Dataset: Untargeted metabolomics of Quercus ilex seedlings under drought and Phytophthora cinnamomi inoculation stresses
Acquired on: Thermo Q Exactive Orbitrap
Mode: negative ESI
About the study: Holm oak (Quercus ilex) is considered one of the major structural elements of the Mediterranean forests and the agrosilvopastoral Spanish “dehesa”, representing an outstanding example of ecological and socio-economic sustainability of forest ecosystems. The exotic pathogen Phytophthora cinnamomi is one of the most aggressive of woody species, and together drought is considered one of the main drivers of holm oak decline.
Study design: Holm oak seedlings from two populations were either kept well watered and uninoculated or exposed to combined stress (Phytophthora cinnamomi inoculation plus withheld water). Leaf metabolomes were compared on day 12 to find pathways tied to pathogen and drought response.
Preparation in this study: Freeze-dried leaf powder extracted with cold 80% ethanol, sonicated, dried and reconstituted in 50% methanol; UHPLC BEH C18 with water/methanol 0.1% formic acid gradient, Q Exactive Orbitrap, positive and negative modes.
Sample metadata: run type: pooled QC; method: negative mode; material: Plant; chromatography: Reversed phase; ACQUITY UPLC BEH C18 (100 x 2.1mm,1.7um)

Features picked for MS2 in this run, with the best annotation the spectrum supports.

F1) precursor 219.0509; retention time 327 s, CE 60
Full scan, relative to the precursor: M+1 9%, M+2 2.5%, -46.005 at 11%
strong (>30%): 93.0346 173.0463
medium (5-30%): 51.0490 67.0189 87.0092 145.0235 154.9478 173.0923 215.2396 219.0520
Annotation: Ion formula C8H11O7-; adduct and structure open.
Peaks:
  67.0189: C4H3O-
  87.0092: C3H3O3-
  93.0346: C6H5O-
  173.0463: C7H9O5- (loss of CH2O2)
  219.0520: C8H11O7- precursor

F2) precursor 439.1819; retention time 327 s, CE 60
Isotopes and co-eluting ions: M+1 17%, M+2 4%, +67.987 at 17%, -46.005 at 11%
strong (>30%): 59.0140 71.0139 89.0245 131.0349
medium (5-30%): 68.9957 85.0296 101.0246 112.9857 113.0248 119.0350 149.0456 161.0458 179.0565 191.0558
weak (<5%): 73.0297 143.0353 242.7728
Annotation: Ion formula C18H31O12-; adduct and structure open.
Peaks:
  59.0140: C2H3O2-
  71.0139: C3H3O2-
  85.0296: C4H5O2-
  89.0245: C3H5O3-
  101.0246: C4H5O3-
  113.0248: C5H5O3-
  119.0350: C4H7O4-
  131.0349: C5H7O4-
  143.0353: C6H7O4-
  149.0456: C5H9O5-
  161.0458: C6H9O5-
  179.0565: C6H11O6-
  191.0558: C7H11O6-

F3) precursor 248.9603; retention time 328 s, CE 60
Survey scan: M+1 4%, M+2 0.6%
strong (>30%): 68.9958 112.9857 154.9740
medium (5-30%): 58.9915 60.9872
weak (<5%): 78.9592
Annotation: Ion formula C4F6NaO4-; adduct and structure open. Another ion of the same compound would help confirm this.
Peaks:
  68.9958: CF3-
  112.9857: C2F3O2-
  154.9740: C2F4NaO2- (loss of C2F2O2)

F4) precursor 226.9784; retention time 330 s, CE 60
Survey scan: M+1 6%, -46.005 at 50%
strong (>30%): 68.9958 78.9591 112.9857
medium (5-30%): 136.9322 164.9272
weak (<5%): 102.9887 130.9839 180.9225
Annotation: Ion formula C4HF6O4-; adduct and structure open. Class: Carboxylic acids and derivatives.
Peaks:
  68.9958: CF3-
  112.9857: C2F3O2-

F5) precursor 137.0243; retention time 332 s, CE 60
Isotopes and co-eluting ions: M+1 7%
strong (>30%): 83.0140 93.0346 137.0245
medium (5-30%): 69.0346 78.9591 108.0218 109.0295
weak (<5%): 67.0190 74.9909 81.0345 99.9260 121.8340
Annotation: Ion formula C7H5O3-; adduct and structure open. Possibly formed in the source.
Peaks:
  81.0345: C5H5O- (loss of C2O2)
  83.0140: C4H3O2- (loss of C3H2O)
  93.0346: C6H5O- (loss of CO2)
  108.0218: C6H4O2-•
  109.0295: C6H5O2- (loss of CO)
  137.0245: C7H5O3- precursor
